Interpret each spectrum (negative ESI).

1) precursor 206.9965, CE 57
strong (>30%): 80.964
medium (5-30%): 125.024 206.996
Likely formula C6H8O6S ([M-H]-, ion C6H7O6S-). Elutes at 124 s.
Assigned peaks: 80.964 HO3S- | 125.024 C6H5O3- (loss of H2O3S) | 206.996 C6H7O6S- precursor
Chance of each structure for C6H8O6S [M-H]-: 0.20 hydroxy-[5-(hydroxymethyl)furan-2-yl]methanesulfonic acid, O=S(=O)(O)C(O)c1ccc(CO)o1 | 0.80 not listed

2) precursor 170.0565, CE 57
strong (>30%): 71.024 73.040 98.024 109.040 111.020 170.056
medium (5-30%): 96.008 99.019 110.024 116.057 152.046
The ion is C6H8N3O3-. Likely class: Carboxylic acids and derivatives. Elutes at 124 s.
Assigned peaks: 71.024 C2H3N2O- (loss of C4H5NO2) | 73.040 C2H5N2O- (loss of C4H3NO2) | 96.008 C4H2NO2- (loss of C2H6N2O) | 98.024 C4H4NO2- (loss of C2H4N2O) | 99.019 C3H3N2O2- (loss of C3H5NO) | 109.040 C5H5N2O- (loss of CH3NO2) | 110.024 C5H4NO2- (loss of CH4N2O) | 111.020 C4H3N2O2- (loss of C2H5NO) | 152.046 C6H6N3O2- (loss of H2O) | 170.056 C6H8N3O3- precursor

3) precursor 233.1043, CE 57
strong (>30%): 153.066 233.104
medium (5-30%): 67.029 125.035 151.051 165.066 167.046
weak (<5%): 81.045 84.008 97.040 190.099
Level 3: C11H14N4O2 | [M-H]- | Cyclo(his-pro) or isomer | O=C1NC(Cc2cnc[nH]2)C(=O)N2CCCC12. Belongs to Carboxylic acids and derivatives. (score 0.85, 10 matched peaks). Elutes at 126 s.
Assigned peaks: 67.029 C3H3N2- | 81.045 C4H5N2- | 84.008 C3H2NO2- | 97.040 C4H5N2O- | 125.035 C5H5N2O2- | 151.051 C7H7N2O2- (loss of C4H6N2) | 153.066 C7H9N2O2- (loss of C4H4N2) | 165.066 C8H9N2O2- (loss of C3H4N2) | 190.099 C10H12N3O- (loss of HNCO) | 233.104 C11H13N4O2- precursor

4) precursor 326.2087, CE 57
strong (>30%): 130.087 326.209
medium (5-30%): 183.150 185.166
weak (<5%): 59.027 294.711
Likely formula C16H29N3O4 ([M-H]-, ion C16H28N3O4-). Elutes at 127 s.
Assigned peaks: 130.087 C6H12NO2- | 183.150 C10H19N2O- | 185.166 C10H21N2O- | 326.209 C16H28N3O4- precursor
Chance of each structure for C16H29N3O4 [M-H]-: 0.12 Diprotin B, CC(C)CC(NC(=O)C1CCCN1C(=O)C(N)C(C)C)C(=O)O | 0.04 CCC(C)C(NC(=O)C1CCCN1C(=O)C(N)C(C)C)C(=O)O | 0.84 not listed

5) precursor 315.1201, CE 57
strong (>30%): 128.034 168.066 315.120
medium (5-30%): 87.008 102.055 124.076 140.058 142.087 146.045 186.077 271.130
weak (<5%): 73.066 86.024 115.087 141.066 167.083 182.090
The ion is C13H19N2O7-. Likely class: Carboxylic acids and derivatives. Elutes at 127 s.
Assigned peaks: 73.066 C4H9O- | 86.024 C3H4NO2- | 87.008 C3H3O3- | 102.055 C4H8NO2- | 115.087 C5H11N2O- | 124.076 C7H10NO- | 128.034 C5H6NO3- | 141.066 C6H9N2O2- | 142.087 C7H12NO2- | 146.045 C5H8NO4- | 167.083 C8H11N2O2- | 168.066 C8H10NO3- | 186.077 C8H12NO4- | 271.130 C12H19N2O5- (loss of CO2) | 315.120 C13H19N2O7- precursor

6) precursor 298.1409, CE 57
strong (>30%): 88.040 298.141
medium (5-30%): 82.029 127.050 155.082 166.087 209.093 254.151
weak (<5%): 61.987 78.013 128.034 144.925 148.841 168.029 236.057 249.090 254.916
The ion is C13H20N3O5-. Elutes at 128 s.
Assigned peaks: 82.029 C4H4NO- | 88.040 C3H6NO2- | 127.050 C5H7N2O2- | 128.034 C5H6NO3- | 155.082 C7H11N2O2- | 166.087 C9H12NO2- | 168.029 C7H6NO4- | 209.093 C10H13N2O3- (loss of C3H7NO2) | 254.151 C12H20N3O3- (loss of CO2) | 298.141 C13H20N3O5- precursor

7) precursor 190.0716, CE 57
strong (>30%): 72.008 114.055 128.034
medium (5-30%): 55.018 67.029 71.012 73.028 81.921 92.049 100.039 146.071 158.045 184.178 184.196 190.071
Likely formula C7H13NO5 ([M-H]-, ion C7H12NO5-). Likely class: Carboxylic acids and derivatives. Elutes at 128 s.
Assigned peaks: 55.018 C3H3O- | 71.012 C3H3O2- | 72.008 C2H2NO2- | 73.028 C3H5O2- | 92.049 C6H6N- (loss of CH6O5) | 100.039 C4H6NO2- (loss of C3H6O3) | 114.055 C5H8NO2- (loss of C2H4O3) | 128.034 C5H6NO3- (loss of C2H6O2) | 158.045 C6H8NO4- (loss of CH4O) | 190.071 C7H12NO5- precursor
Chance of each structure for C7H13NO5 [M-H]-: 0.07 COC(=O)C(C)NC(CO)C(=O)O (in silico) | 0.03 COC(=O)C(CO)NC(C)C(=O)O (in silico) | 0.90 not listed

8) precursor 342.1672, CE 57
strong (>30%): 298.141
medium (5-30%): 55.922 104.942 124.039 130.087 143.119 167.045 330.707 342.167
Likely formula C15H25N3O6 ([M-H]-, ion C15H24N3O6-). Elutes at 129 s.
Assigned peaks: 124.039 C6H6NO2- | 130.087 C6H12NO2- | 143.119 C7H15N2O- | 167.045 C7H7N2O3- | 298.141 C13H20N3O5- (loss of C2H4O) | 342.167 C15H24N3O6- precursor
Chance of each structure for C15H25N3O6 [M-H]-: 0.06 CCC(C)C(NC(=O)C(NC(=O)C1CCC(=O)N1)C(C)O)C(=O)O (in silico) | 0.05 CC(C)CC(NC(=O)C(NC(=O)C1CCC(=O)N1)C(C)O)C(=O)O (in silico) | 0.89 not listed

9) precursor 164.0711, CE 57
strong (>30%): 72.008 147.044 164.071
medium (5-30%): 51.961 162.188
Likely formula C9H11NO2 ([M-H]-, ion C9H10NO2-). Elutes at 129 s.
Assigned peaks: 72.008 C2H2NO2- (loss of C7H8) | 147.044 C9H7O2- (loss of NH3) | 164.071 C9H10NO2- precursor
Chance of each structure for C9H11NO2 [M-H]-: 0.36 Phenylalanine, NC(Cc1ccccc1)C(=O)O | 0.64 not listed

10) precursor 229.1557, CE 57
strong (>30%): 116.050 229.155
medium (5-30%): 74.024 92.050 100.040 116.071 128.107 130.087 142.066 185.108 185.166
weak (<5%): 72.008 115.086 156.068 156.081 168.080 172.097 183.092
Likely formula C11H22N2O3 ([M-H]-, ion C11H21N2O3-). Elutes at 130 s.
Assigned peaks: 72.008 C2H2NO2- | 74.024 C2H4NO2- | 92.050 C6H6N- | 100.040 C4H6NO2- | 115.086 C5H11N2O- | 116.050 C8H6N- | 116.071 C5H10NO2- | 128.107 C7H14NO- | 130.087 C6H12NO2- (loss of C5H9NO) | 172.097 C8H14NO3- (loss of C3H7N) | 185.166 C10H21N2O- (loss of CO2) | 229.155 C11H21N2O3- precursor
Chance of each structure for C11H22N2O3 [M-H]-: 0.10 Valylleucine, CC(C)CC(NC(=O)C(N)C(C)C)C(=O)O | 0.06 ValylIsoleucine, CCC(C)C(NC(=O)C(N)C(C)C)C(=O)O | 0.03 2-(3-aminopentanoylamino)-4-methylpentanoic acid, CCC(N)CC(=O)NC(CC(C)C)C(=O)O | 0.81 not listed

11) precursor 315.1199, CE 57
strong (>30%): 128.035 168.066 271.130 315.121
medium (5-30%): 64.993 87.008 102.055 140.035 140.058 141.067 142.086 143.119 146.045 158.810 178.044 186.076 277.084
The ion is C13H19N2O7-. Likely class: Carboxylic acids and derivatives. Elutes at 132 s.
Assigned peaks: 87.008 C3H3O3- | 102.055 C4H8NO2- | 128.035 C5H6NO3- | 140.035 C6H6NO3- | 141.067 C6H9N2O2- | 142.086 C7H12NO2- | 143.119 C7H15N2O- | 146.045 C5H8NO4- | 168.066 C8H10NO3- | 186.076 C8H12NO4- | 271.130 C12H19N2O5- (loss of CO2) | 315.121 C13H19N2O7- precursor

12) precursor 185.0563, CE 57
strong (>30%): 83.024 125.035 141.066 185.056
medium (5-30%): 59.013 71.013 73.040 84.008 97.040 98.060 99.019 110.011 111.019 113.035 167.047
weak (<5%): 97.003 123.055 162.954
The ion is C7H9N2O4-. Likely class: Carboxylic acids and derivatives. Elutes at 135 s.
Assigned peaks: 59.013 C2H3O2- | 71.013 C3H3O2- | 73.040 C2H5N2O- | 83.024 C3H3N2O- | 84.008 C3H2NO2- | 97.003 C3HN2O2- (loss of C4H8O2) | 97.040 C4H5N2O- (loss of C3H4O3) | 98.060 C5H8NO- (loss of C2HNO3) | 99.019 C3H3N2O2- (loss of C4H6O2) | 111.019 C4H3N2O2- (loss of C3H6O2) | 113.035 C4H5N2O2- (loss of C3H4O2) | 123.055 C6H7N2O- (loss of CH2O3) | 125.035 C5H5N2O2- (loss of C2H4O2) | 141.066 C6H9N2O2- (loss of CO2) | 167.047 C7H7N2O3- (loss of H2O) | 185.056 C7H9N2O4- precursor

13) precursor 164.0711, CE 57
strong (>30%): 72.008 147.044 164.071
The ion is C9H10NO2-. Likely class: Carboxylic acids and derivatives. Elutes at 137 s.
Assigned peaks: 72.008 C2H2NO2- (loss of C7H8) | 147.044 C9H7O2- (loss of NH3) | 164.071 C9H10NO2- precursor

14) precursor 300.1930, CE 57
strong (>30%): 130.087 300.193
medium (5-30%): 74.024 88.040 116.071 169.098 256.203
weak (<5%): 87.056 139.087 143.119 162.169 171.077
Likely formula C14H27N3O4 ([M-H]-, ion C14H26N3O4-). Elutes at 139 s.
Assigned peaks: 74.024 C2H4NO2- | 87.056 C3H7N2O- | 88.040 C3H6NO2- | 116.071 C5H10NO2- | 130.087 C6H12NO2- | 139.087 C7H11N2O- | 143.119 C7H15N2O- | 169.098 C8H13N2O2- | 171.077 C7H11N2O3- | 256.203 C13H26N3O2- (loss of CO2) | 300.193 C14H26N3O4- precursor
Chance of each structure for C14H27N3O4 [M-H]-: 0.10 Ala-Val-Ile, CCC(C)C(NC(=O)C(NC(=O)C(C)N)C(C)C)C(=O)O | 0.08 Ala-Val-Leu, CC(C)CC(NC(=O)C(NC(=O)C(C)N)C(C)C)C(=O)O | 0.82 not listed

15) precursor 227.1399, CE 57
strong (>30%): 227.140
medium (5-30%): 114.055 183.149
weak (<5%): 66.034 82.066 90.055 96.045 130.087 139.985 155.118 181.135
The ion is C11H19N2O3-. Likely class: Carboxylic acids and derivatives. Elutes at 139 s.
Assigned peaks: 66.034 C4H4N- | 82.066 C5H8N- | 90.055 C3H8NO2- | 96.045 C5H6NO- | 114.055 C5H8NO2- | 130.087 C6H12NO2- (loss of C5H7NO) | 155.118 C8H15N2O- (loss of C3H4O2) | 181.135 C10H17N2O- (loss of CH2O2) | 183.149 C10H19N2O- (loss of CO2) | 227.140 C11H19N2O3- precursor

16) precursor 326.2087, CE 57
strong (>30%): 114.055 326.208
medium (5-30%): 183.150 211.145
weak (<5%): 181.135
Likely formula C16H29N3O4 ([M-H]-, ion C16H28N3O4-). Likely class: Carboxylic acids and derivatives. Elutes at 140 s.
Assigned peaks: 114.055 C5H8NO2- | 181.135 C10H17N2O- | 183.150 C10H19N2O- | 211.145 C11H19N2O2- | 326.208 C16H28N3O4- precursor

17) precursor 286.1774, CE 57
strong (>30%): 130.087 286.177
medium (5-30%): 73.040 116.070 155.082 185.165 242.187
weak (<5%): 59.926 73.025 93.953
The ion is C13H24N3O4-. Possibly formed in the source. Elutes at 140 s.
Assigned peaks: 73.040 C2H5N2O- | 116.070 C5H10NO2- | 130.087 C6H12NO2- | 155.082 C7H11N2O2- | 185.165 C10H21N2O- | 242.187 C12H24N3O2- (loss of CO2) | 286.177 C13H24N3O4- precursor

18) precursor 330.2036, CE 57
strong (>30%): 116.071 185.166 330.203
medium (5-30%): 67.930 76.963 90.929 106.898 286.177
Likely formula C15H29N3O5 ([M-H]-, ion C15H28N3O5-). Elutes at 141 s.
Assigned peaks: 116.071 C5H10NO2- | 185.166 C10H21N2O- | 286.177 C13H24N3O4- (loss of C2H4O) | 330.203 C15H28N3O5- precursor
Chance of each structure for C15H29N3O5 [M-H]-: 0.13 Thr-Ile-Val, CCC(C)C(NC(=O)C(N)C(C)O)C(=O)NC(C(=O)O)C(C)C | 0.11 Thr-Leu-Val, CC(C)CC(NC(=O)C(N)C(C)O)C(=O)NC(C(=O)O)C(C)C | 0.76 not listed

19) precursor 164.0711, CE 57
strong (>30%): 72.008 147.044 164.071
[M-H]- of C9H11NO2: Phenylalanine, NC(Cc1ccccc1)C(=O)O. Likely class: Carboxylic acids and derivatives. Elutes at 141 s.
Assigned peaks: 72.008 C2H2NO2- (loss of C7H8) | 147.044 C9H7O2- (loss of NH3) | 164.071 C9H10NO2- precursor
Chance of each structure for C9H11NO2 [M-H]-: 0.94 Phenylalanine, NC(Cc1ccccc1)C(=O)O | 0.06 not listed

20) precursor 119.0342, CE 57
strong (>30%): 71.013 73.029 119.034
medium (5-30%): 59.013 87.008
The ion is C4H7O4-. Elutes at 142 s.
Assigned peaks: 59.013 C2H3O2- (loss of C2H4O2) | 71.013 C3H3O2- (loss of CH4O2) | 73.029 C3H5O2- (loss of CH2O2) | 87.008 C3H3O3- (loss of CH4O) | 119.034 C4H7O4- precursor

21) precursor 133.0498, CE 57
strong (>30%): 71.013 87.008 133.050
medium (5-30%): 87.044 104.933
The ion is C5H9O4-. Elutes at 145 s.
Assigned peaks: 71.013 C3H3O2- (loss of C2H6O2) | 87.008 C3H3O3- (loss of C2H6O) | 87.044 C4H7O2- (loss of CH2O2) | 133.050 C5H9O4- precursor

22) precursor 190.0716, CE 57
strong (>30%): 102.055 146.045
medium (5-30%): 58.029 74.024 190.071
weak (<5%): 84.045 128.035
The ion is C7H12NO5-. Likely class: Carboxylic acids and derivatives. Elutes at 146 s.
Assigned peaks: 58.029 C2H4NO- | 74.024 C2H4NO2- | 84.045 C4H6NO- | 102.055 C4H8NO2- (loss of C3H4O3) | 128.035 C5H6NO3- (loss of C2H6O2) | 146.045 C5H8NO4- (loss of C2H4O) | 190.071 C7H12NO5- precursor

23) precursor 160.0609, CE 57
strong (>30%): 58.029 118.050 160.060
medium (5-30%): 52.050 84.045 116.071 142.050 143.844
Likely formula C6H11NO4 ([M-H]-, ion C6H10NO4-). Likely class: Carboxylic acids and derivatives. Elutes at 153 s.
Assigned peaks: 58.029 C2H4NO- | 84.045 C4H6NO- (loss of C2H4O3) | 116.071 C5H10NO2- (loss of CO2) | 118.050 C4H8NO3- (loss of C2H2O) | 142.050 C6H8NO3- (loss of H2O) | 160.060 C6H10NO4- precursor
Chance of each structure for C6H11NO4 [M-H]-: 0.25 2-acetamido-4-hydroxybutanoic acid, CC(=O)NC(CCO)C(=O)O | 0.75 not listed

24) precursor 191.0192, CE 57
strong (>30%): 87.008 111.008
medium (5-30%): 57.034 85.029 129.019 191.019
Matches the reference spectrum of Citric acid. Formula C6H8O7, ion [M-H]-, structure O=C(O)CC(O)(CC(=O)O)C(=O)O. Compound class: Organic acids and derivatives / Carboxylic acids and derivatives. Elutes at 155 s.
Assigned peaks: 57.034 C3H5O- | 85.029 C4H5O2- | 87.008 C3H3O3- | 111.008 C5H3O3- (loss of CH4O4) | 129.019 C5H5O4- (loss of CH2O3) | 191.019 C6H7O7- precursor

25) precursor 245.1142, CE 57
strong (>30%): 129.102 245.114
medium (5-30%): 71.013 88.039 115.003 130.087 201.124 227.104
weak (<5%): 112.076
The ion is C10H17N2O5-. Likely class: Carboxylic acids and derivatives. Elutes at 157 s.
Assigned peaks: 71.013 C3H3O2- | 88.039 C3H6NO2- | 112.076 C6H10NO- | 115.003 C4H3O4- | 129.102 C6H13N2O- | 130.087 C6H12NO2- | 201.124 C9H17N2O3- (loss of CO2) | 227.104 C10H15N2O4- (loss of H2O) | 245.114 C10H17N2O5- precursor

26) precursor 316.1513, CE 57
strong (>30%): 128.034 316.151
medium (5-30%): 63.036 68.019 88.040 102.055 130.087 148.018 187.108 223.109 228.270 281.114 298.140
Likely formula C13H23N3O6 ([M-H]-, ion C13H22N3O6-). Elutes at 158 s.
Assigned peaks: 88.040 C3H6NO2- | 102.055 C4H8NO2- | 128.034 C5H6NO3- | 130.087 C6H12NO2- | 187.108 C8H15N2O3- | 223.109 C11H15N2O3- (loss of C2H7NO3) | 281.114 C13H17N2O5- (loss of H2O + NH3) | 298.140 C13H20N3O5- (loss of H2O) | 316.151 C13H22N3O6- precursor
Chance of each structure for C13H23N3O6 [M-H]-: 0.04 Leu-Gly-Glu, CC(C)CC(N)C(=O)NCC(=O)NC(CCC(=O)O)C(=O)O | 0.04 Gly-Ile-Glu, CCC(C)C(NC(=O)CN)C(=O)NC(CCC(=O)O)C(=O)O | 0.03 Gly-Leu-Glu, CC(C)CC(NC(=O)CN)C(=O)NC(CCC(=O)O)C(=O)O | 0.89 not listed

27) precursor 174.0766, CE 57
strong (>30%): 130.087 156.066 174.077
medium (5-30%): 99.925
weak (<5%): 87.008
The ion is C7H12NO4-. Likely class: Carboxylic acids and derivatives. Elutes at 159 s.
Assigned peaks: 87.008 C3H3O3- (loss of C4H9NO) | 130.087 C6H12NO2- (loss of CO2) | 156.066 C7H10NO3- (loss of H2O) | 174.077 C7H12NO4- precursor

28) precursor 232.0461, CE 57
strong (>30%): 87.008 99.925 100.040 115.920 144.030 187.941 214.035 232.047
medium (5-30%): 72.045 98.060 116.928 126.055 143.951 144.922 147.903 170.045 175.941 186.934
Likely formula C8H11NO7 ([M-H]-, ion C8H10NO7-). Elutes at 159 s.
Assigned peaks: 72.045 C3H6NO- | 87.008 C3H3O3- | 98.060 C5H8NO- | 100.040 C4H6NO2- | 126.055 C6H8NO2- | 144.030 C5H6NO4- (loss of C3H4O3) | 170.045 C7H8NO4- (loss of CH2O3) | 214.035 C8H8NO6- (loss of H2O) | 232.047 C8H10NO7- precursor

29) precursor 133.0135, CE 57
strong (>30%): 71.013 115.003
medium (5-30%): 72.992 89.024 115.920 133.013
The ion is C4H5O5-. Likely class: Hydroxy acids and derivatives. Elutes at 160 s.
Assigned peaks: 71.013 C3H3O2- (loss of CH2O3) | 72.992 C2HO3- (loss of C2H4O2) | 89.024 C3H5O3- (loss of CO2) | 115.003 C4H3O4- (loss of H2O) | 133.013 C4H5O5- precursor

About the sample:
Acquired on: Thermo Q Exactive HF hybrid Orbitrap
Preparation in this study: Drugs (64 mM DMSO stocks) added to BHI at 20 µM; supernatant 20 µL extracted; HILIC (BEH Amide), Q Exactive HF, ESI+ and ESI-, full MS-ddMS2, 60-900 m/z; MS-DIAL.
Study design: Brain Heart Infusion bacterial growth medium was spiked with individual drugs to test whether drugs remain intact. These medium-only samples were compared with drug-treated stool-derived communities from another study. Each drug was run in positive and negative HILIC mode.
Sample metadata: run type: medium control; material: bacterial growth medium; dose: 20 µM; medium: Brain Heart Infusion
Dataset: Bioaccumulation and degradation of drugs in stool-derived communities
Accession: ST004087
